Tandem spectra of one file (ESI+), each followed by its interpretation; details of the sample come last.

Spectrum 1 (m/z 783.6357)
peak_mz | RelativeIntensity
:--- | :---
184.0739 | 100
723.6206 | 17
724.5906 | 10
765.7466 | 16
SM 40:3;O2, C45H87N2O6P, [M+H]+; sphingomyelin by its class-specific fragments. Observed at 20.7 min.

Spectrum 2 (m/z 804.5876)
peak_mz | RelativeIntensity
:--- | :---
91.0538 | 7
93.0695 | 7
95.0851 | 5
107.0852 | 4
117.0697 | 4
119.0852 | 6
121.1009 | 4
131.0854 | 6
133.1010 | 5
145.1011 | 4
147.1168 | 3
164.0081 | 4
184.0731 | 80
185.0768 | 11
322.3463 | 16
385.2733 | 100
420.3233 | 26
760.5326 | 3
Composition C47H83NO7P+; not identified further. (p = 1.00). Observed at 22.8 min.
Assigned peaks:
385.2733: C25H37O3+
322.3463: C22H44N+
184.0731: C5H15NO4P+
145.1011: C11H13+
133.1010: C10H13+
131.0854: C10H11+
121.1009: C9H13+
119.0852: C9H11+
107.0852: C8H11+
95.0851: C7H11+
93.0695: C7H9+
91.0538: C7H7+

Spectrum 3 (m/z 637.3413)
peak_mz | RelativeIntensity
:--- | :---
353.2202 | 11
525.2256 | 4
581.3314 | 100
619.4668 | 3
Formula only (level 4): C36H41FN8O2, [M+H]+. Observed at 9.4 min.
Assigned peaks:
581.3314: C33H41N8O2+ loss of C3HF

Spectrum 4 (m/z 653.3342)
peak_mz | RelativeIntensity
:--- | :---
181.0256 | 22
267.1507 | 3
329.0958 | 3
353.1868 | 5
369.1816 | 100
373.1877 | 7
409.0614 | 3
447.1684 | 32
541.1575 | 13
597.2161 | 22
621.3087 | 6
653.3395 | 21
Level 4: C36H41FN8O3 | [M+H]+. Observed at 9.9 min.
Assigned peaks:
653.3395: C36H42FN8O3+ (precursor)
621.3087: C35H38FN8O2+ loss of CH4O

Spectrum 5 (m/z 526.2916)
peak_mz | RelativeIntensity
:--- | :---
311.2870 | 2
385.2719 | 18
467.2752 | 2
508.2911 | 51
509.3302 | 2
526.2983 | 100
Lipid: LPE 22:6 (C27H44NO7P, [M+H]+). Observed at 6.7 min.
Assigned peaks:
385.2719: C25H37O3+ loss of C2H8NO4P

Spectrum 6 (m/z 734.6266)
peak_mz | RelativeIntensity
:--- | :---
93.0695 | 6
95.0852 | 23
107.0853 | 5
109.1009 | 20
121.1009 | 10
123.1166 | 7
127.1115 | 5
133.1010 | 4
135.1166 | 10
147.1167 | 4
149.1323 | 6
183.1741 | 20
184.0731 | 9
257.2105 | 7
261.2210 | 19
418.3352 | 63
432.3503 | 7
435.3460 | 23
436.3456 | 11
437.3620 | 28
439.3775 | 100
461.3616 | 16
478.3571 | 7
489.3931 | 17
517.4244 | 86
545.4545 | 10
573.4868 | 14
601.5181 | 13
[M+NH4]+ of TG 42:3, C45H80O6 (rule-based lipid annotation). Observed at 24.9 min.
Assigned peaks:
601.5181: C39H69O4+ loss of C6H15NO2
573.4868: C37H65O4+ loss of C8H19NO2
545.4545: C35H61O4+ loss of C10H23NO2
517.4244: C33H57O4+
489.3931: C31H53O4+
461.3616: C29H49O4+
439.3775: C27H51O4+
437.3620: C27H49O4+
435.3460: C27H47O4+
261.2210: C18H29O+
257.2105: C15H29O3+
183.1741: C12H23O+
149.1323: C11H17+
147.1167: C11H15+
135.1166: C10H15+
133.1010: C10H13+
127.1115: C8H15O+
123.1166: C9H15+
121.1009: C9H13+
109.1009: C8H13+
107.0853: C8H11+
95.0852: C7H11+
93.0695: C7H9+

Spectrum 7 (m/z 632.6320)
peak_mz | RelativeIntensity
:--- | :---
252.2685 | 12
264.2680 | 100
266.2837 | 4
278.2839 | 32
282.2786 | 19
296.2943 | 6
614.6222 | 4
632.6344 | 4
Composition C42H82NO2+; not identified further. Class: Sphingolipids. (p = 1.00). Observed at 25.2 min.
Assigned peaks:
632.6344: C42H82NO2+ (precursor)
296.2943: C19H38NO+
282.2786: C18H36NO+
278.2839: C19H36N+
264.2680: C18H34N+
252.2685: C17H34N+

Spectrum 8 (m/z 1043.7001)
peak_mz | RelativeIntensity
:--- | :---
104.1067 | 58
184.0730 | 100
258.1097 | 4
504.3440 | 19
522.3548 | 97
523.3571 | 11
Composition C52H105N2O14P2+; not identified further. (p = 0.99). Observed at 7.8 min.
Assigned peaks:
184.0730: C5H15NO4P+
104.1067: C5H14NO+

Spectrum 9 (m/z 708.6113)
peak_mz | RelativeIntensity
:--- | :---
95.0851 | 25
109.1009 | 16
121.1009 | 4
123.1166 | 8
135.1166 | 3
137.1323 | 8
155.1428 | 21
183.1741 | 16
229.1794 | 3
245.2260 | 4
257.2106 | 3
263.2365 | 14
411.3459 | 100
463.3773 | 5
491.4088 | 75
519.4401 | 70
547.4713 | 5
triacylglycerol; TG 40:2; C43H78O6; [M+NH4]+. Observed at 24.6 min.
Assigned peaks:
547.4713: C35H63O4+ loss of C8H19NO2
519.4401: C33H59O4+ loss of C10H23NO2
491.4088: C31H55O4+
463.3773: C29H51O4+
411.3459: C25H47O4+
263.2365: C18H31O+
245.2260: C18H29+
183.1741: C12H23O+
155.1428: C10H19O+
137.1323: C10H17+
123.1166: C9H15+
121.1009: C9H13+
109.1009: C8H13+
95.0851: C7H11+

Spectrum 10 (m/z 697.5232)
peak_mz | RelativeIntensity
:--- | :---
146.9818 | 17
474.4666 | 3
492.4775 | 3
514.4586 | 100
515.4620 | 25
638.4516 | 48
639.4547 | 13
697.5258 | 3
Lipid SM 32:1;O2 (C37H75N2O6P, [M+Na]+); chains and positions are not fixed. (p = 0.96). Observed at 16.0 min.
Assigned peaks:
697.5258: C37H75N2NaO6P+ (precursor)
638.4516: C34H66NNaO6P+ loss of C3H9N
146.9818: C2H5NaO4P+

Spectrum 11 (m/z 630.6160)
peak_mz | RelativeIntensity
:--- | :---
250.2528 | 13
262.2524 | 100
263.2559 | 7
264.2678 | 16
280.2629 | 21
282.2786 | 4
Composition C42H80NO2+; not identified further. Class: Fatty Acyls. (p = 1.00). Observed at 24.6 min.
Assigned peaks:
280.2629: C18H34NO+
264.2678: C18H34N+
262.2524: C18H32N+
250.2528: C17H32N+

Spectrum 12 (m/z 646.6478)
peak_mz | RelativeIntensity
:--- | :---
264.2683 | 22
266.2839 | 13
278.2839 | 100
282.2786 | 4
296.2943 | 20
Composition C43H84NO2+; not identified further. Class: Sphingolipids. (p = 0.99). Observed at 25.6 min.
Assigned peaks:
296.2943: C19H38NO+
282.2786: C18H36NO+
278.2839: C19H36N+
266.2839: C18H36N+
264.2683: C18H34N+

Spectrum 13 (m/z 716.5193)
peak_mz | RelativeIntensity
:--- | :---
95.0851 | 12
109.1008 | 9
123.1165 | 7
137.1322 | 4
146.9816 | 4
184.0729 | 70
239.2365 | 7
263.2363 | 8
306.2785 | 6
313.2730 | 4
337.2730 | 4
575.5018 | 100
Composition C39H75NO8P+; not identified further. (p = 1.00). Observed at 19.5 min.
Assigned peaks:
575.5018: C37H67O4+ loss of C2H8NO4P
313.2730: C19H37O3+
306.2785: C20H36NO+
263.2363: C18H31O+
239.2365: C16H31O+
184.0729: C5H15NO4P+
123.1165: C9H15+
109.1008: C8H13+
95.0851: C7H11+

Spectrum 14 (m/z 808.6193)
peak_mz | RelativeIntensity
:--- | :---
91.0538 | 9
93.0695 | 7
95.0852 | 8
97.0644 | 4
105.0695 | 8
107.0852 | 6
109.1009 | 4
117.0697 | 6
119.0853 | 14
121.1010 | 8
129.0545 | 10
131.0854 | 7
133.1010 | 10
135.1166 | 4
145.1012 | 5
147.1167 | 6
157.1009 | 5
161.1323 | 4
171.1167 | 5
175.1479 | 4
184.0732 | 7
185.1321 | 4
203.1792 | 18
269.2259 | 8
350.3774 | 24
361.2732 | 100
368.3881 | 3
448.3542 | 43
Composition C47H87NO7P+; not identified further. Class: Glycerophospholipids. (p = 0.99). Observed at 24.1 min.
Assigned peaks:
448.3542: C24H51NO4P+
361.2732: C23H37O3+
350.3774: C24H48N+
269.2259: C20H29+
203.1792: C15H23+
184.0732: C5H15NO4P+
171.1167: C13H15+
157.1009: C12H13+
147.1167: C11H15+
145.1012: C11H13+
135.1166: C10H15+
133.1010: C10H13+
131.0854: C10H11+
129.0545: C6H9O3+
121.1010: C9H13+
119.0853: C9H11+
117.0697: C9H9+
107.0852: C8H11+
105.0695: C8H9+
95.0852: C7H11+
93.0695: C7H9+
91.0538: C7H7+

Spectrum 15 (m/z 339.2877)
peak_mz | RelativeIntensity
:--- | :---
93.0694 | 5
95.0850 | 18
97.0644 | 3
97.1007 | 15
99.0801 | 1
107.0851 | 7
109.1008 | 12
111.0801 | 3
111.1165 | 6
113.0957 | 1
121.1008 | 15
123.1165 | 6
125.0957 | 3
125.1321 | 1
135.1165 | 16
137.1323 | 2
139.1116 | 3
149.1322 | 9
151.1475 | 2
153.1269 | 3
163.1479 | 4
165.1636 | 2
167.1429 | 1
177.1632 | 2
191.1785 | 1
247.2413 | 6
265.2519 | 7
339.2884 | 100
Composition C21H39O3+; not identified further. (p = 1.00). Observed at 23.4 min.
Assigned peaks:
339.2884: C21H39O3+ (precursor)
265.2519: C18H33O+ loss of C3H6O2
247.2413: C18H31+ loss of C3H8O3
191.1785: C14H23+ loss of C7H16O3
177.1632: C13H21+ loss of C8H18O3
167.1429: C11H19O+ loss of C10H20O2
165.1636: C12H21+ loss of C9H18O3
163.1479: C12H19+ loss of C9H20O3
153.1269: C10H17O+ loss of C11H22O2
151.1475: C11H19+ loss of C10H20O3
149.1322: C11H17+ loss of C10H22O3
139.1116: C9H15O+
137.1323: C10H17+
135.1165: C10H15+
125.1321: C9H17+
125.0957: C8H13O+
123.1165: C9H15+
121.1008: C9H13+
111.1165: C8H15+
111.0801: C7H11O+
109.1008: C8H13+
107.0851: C8H11+
97.1007: C7H13+
97.0644: C6H9O+
95.0850: C7H11+
93.0694: C7H9+

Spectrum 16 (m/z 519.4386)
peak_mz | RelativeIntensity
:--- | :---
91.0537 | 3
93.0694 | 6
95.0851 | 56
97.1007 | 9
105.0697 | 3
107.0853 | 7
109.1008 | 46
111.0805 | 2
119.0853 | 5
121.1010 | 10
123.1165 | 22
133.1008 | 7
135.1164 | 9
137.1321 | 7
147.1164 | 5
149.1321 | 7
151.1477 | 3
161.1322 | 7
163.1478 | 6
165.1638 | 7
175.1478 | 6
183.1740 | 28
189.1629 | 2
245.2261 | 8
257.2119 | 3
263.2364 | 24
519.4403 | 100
Composition C33H59O4+; not identified further. Class: Glycerolipids. (p = 0.94). Observed at 25.5 min.
Assigned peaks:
519.4403: C33H59O4+ (precursor)
263.2364: C18H31O+
245.2261: C18H29+
189.1629: C14H21+
183.1740: C12H23O+
175.1478: C13H19+
165.1638: C12H21+
163.1478: C12H19+
161.1322: C12H17+
151.1477: C11H19+
149.1321: C11H17+
147.1164: C11H15+
137.1321: C10H17+
135.1164: C10H15+
133.1008: C10H13+
123.1165: C9H15+
121.1010: C9H13+
119.0853: C9H11+
109.1008: C8H13+
107.0853: C8H11+
105.0697: C8H9+
97.1007: C7H13+
95.0851: C7H11+
93.0694: C7H9+
91.0537: C7H7+

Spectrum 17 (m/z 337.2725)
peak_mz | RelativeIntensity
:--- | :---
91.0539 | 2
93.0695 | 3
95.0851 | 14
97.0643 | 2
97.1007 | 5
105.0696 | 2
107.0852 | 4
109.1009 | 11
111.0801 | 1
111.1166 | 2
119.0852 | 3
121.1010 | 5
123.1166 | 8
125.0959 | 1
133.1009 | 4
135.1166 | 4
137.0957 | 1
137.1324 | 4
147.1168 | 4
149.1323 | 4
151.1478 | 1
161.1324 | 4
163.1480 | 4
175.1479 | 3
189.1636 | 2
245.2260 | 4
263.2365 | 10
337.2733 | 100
Composition C21H37O3+; not identified further. (p = 1.00). Observed at 22.5 min.
Assigned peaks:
337.2733: C21H37O3+ (precursor)
263.2365: C18H31O+ loss of C3H6O2
245.2260: C18H29+ loss of C3H8O3
189.1636: C14H21+ loss of C7H16O3
175.1479: C13H19+ loss of C8H18O3
163.1480: C12H19+ loss of C9H18O3
161.1324: C12H17+ loss of C9H20O3
151.1478: C11H19+ loss of C10H18O3
149.1323: C11H17+ loss of C10H20O3
147.1168: C11H15+ loss of C10H22O3
137.1324: C10H17+
137.0957: C9H13O+
135.1166: C10H15+
133.1009: C10H13+
125.0959: C8H13O+
123.1166: C9H15+
121.1010: C9H13+
119.0852: C9H11+
111.1166: C8H15+
111.0801: C7H11O+
109.1009: C8H13+
107.0852: C8H11+
105.0696: C8H9+
97.1007: C7H13+
97.0643: C6H9O+
95.0851: C7H11+
93.0695: C7H9+
91.0539: C7H7+

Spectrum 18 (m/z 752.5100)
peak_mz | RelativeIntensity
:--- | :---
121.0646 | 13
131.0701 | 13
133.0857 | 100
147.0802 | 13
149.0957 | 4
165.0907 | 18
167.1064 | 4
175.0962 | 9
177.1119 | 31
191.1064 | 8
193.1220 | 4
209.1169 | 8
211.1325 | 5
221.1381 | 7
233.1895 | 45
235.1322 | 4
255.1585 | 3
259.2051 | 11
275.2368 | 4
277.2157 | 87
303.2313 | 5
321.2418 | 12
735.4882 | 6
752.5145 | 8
Ion C38H74NO13+, likely [M+NH4]+ of C38H70O13; structure open. (p = 0.98). Observed at 5.6 min.
Ranked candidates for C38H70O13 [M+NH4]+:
48% CC(C)(C)CC(C)(C)c1ccc(OCCOCCOCCOCCOCCOCCOCCOCCOCCOCCOCCOCCO)cc1
12% CCCCCCCCc1ccc(OCCOCCOCCOCCOCCOCCOCCOCCOCCOCCOCCOCCO)cc1
40% other
Assigned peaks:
752.5145: C38H74NO13+ (precursor)
735.4882: C38H71O13+ loss of NH3
321.2418: C20H33O3+
303.2313: C20H31O2+
277.2157: C18H29O2+
275.2368: C19H31O+
259.2051: C18H27O+
235.1322: C14H19O3+
233.1895: C16H25O+
221.1381: C10H21O5+
211.1325: C12H19O3+
209.1169: C12H17O3+
191.1064: C12H15O2+
177.1119: C8H17O4+
175.0962: C8H15O4+
165.0907: C10H13O2+
149.0957: C10H13O+
147.0802: C10H11O+
133.0857: C6H13O3+
131.0701: C6H11O3+
121.0646: C8H9O+

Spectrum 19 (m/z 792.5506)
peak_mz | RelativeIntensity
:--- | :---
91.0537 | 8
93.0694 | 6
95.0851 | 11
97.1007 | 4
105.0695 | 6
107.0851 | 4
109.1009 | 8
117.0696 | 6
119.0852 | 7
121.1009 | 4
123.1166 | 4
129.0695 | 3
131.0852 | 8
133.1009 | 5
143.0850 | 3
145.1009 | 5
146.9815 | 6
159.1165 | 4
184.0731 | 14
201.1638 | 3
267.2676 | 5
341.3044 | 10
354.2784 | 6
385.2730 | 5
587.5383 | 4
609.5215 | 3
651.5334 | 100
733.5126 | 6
Composition C45H79NO8P+; not identified further. Class: Glycerophospholipids. (p = 1.00). Observed at 20.8 min.
Assigned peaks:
733.5126: C43H74O7P+ loss of C2H5NO
651.5334: C43H71O4+ loss of C2H8NO4P
385.2730: C25H37O3+
354.2784: C24H36NO+
341.3044: C21H41O3+
267.2676: C18H35O+
184.0731: C5H15NO4P+
145.1009: C11H13+
133.1009: C10H13+
131.0852: C10H11+
123.1166: C9H15+
119.0852: C9H11+
117.0696: C9H9+
109.1009: C8H13+
105.0695: C8H9+
95.0851: C7H11+
93.0694: C7H9+
91.0537: C7H7+

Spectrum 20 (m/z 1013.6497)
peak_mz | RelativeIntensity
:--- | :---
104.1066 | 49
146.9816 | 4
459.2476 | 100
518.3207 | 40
Composition C48H100N2NaO14P2+; not identified further. Class: Glycerophospholipids. (p = 0.99). Observed at 7.6 min.
Assigned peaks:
104.1066: C5H14NO+

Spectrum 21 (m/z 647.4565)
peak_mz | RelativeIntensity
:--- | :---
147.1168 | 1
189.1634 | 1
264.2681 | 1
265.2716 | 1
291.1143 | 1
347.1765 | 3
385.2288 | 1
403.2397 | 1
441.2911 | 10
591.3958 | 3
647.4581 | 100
Ion C42H64O3P+, likely [M+H]+ of C42H63O3P; structure open. (p = 0.96). Observed at 24.8 min.
Ranked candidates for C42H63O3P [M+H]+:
42% Irgafos 168, CC(C)(C)c1ccc(OP(Oc2ccc(C(C)(C)C)cc2C(C)(C)C)Oc2ccc(C(C)(C)C)cc2C(C)(C)C)c(C(C)(C)C)c1
3% tris(3,5-ditert-butylphenyl) phosphite, CC(C)(C)c1cc(OP(Oc2cc(C(C)(C)C)cc(C(C)(C)C)c2)Oc2cc(C(C)(C)C)cc(C(C)(C)C)c2)cc(C(C)(C)C)c1
55% other
Assigned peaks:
647.4581: C42H64O3P+ (precursor)
591.3958: C38H56O3P+ loss of C4H8
403.2397: C24H36O3P+
347.1765: C20H28O3P+
291.1143: C16H20O3P+
189.1634: C14H21+
147.1168: C11H15+

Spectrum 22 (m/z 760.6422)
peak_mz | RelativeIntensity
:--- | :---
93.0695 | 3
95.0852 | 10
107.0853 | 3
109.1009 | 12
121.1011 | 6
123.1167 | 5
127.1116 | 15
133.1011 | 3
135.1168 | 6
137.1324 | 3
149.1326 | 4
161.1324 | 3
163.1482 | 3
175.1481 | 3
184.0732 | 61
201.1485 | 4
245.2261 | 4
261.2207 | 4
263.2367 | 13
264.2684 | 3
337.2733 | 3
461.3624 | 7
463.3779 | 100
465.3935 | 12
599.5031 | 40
Level 3: TG 44:4 | C47H82O6 | [M+NH4]+. Sum composition; the individual chains are not resolved. Observed at 24.9 min.
Assigned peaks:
599.5031: C39H67O4+ loss of C8H19NO2
465.3935: C29H53O4+
463.3779: C29H51O4+
461.3624: C29H49O4+
263.2367: C18H31O+
245.2261: C18H29+
135.1168: C10H15+
127.1116: C8H15O+
123.1167: C9H15+
121.1011: C9H13+
109.1009: C8H13+
95.0852: C7H11+

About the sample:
MS platform: LTQ Velos ETD
Preparation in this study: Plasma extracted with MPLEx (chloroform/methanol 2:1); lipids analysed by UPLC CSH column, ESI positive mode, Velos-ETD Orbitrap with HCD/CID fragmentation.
Run details: method: LC-MS/MS lipidomics, positive mode; run type: pooled QC
Project: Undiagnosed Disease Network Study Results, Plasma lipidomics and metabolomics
